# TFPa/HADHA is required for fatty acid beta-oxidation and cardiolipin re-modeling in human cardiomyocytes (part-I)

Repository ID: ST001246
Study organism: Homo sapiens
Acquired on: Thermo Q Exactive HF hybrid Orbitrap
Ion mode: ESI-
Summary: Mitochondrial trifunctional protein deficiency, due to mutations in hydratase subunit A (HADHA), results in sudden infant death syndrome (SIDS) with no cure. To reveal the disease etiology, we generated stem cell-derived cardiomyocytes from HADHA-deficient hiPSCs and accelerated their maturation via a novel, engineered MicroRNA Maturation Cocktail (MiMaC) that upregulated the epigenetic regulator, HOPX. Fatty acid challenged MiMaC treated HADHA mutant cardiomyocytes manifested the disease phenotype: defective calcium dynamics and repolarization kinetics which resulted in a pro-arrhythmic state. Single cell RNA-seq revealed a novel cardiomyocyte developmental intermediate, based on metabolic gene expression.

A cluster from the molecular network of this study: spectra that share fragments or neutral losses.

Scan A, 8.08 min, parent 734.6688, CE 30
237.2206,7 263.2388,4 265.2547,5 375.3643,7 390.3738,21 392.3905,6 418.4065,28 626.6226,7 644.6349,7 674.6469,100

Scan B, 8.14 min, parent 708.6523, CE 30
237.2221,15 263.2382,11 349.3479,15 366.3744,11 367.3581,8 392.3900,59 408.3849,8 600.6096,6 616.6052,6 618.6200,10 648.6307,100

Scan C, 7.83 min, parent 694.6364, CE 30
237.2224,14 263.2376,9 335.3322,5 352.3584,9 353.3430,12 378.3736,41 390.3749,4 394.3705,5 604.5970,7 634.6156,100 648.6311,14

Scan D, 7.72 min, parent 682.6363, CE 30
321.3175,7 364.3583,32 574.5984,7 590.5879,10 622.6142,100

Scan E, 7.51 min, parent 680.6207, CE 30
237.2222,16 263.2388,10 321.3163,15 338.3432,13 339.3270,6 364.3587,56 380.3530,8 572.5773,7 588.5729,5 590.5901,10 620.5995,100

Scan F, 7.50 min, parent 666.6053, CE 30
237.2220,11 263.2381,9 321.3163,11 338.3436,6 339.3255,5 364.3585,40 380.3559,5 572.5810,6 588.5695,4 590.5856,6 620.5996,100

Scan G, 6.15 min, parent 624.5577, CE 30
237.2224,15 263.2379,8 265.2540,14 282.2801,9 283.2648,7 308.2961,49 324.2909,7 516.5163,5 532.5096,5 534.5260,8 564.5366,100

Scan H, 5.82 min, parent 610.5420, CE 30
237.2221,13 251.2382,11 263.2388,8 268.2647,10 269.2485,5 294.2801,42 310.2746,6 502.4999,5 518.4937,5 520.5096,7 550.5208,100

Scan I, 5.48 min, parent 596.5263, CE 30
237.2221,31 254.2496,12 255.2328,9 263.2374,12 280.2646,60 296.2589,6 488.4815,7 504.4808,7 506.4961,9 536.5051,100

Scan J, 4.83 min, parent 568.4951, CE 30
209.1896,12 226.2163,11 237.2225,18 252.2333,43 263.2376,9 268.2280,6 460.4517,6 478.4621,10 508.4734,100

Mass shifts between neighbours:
G to E: +56.0629, +C4H8
H to G: +14.0157, +CH2
G to B: +84.0946, +C6H12
J to G: +56.0626, +C4H8
G to C: +70.0787, +C5H10
F to E: +14.0154, +CH2
I to E: +84.0943, +C6H12
E to D: +2.0156, +H2
H to A: +124.1267, +C9H16

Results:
G: Ion C38H74NO5-, likely [M+CH3COO]- of C36H71NO3; structure open. (p = 1.00)
E: Ion C42H82NO5-, likely [M+CH3COO]- of C40H79NO3; structure open. (p = 1.00)
H: Cer 35:1;O2, C35H69NO3, [M+CH3COO]- (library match).
B: Lipid Cer 42:1;O2 (C42H83NO3, [M+CH3COO]-), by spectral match.
J: Ion C34H66NO5-, likely [M+CH3COO]- of C32H63NO3; structure open.
C: Peaks explained: 648.6311 C42H82NO3-, 634.6156 C41H80NO3-, 378.3736 C25H48NO-. Composition C43H84NO5-; not identified further. (p = 1.00)
F: Composition C41H80NO5-; not identified further.
I: Composition C36H70NO5-; not identified further.
D: Main product ions: 622.6142 C40H80NO3-, 590.5879 C39H76NO2-, 364.3583 C24H46NO-. Ion C42H84NO5-, likely [M+CH3COO]- of C40H81NO3; structure open. (p = 1.00)
A: Ion C46H88NO5-, likely [M+CH3COO]- of C44H85NO3; structure open. Class: Sphingolipids.
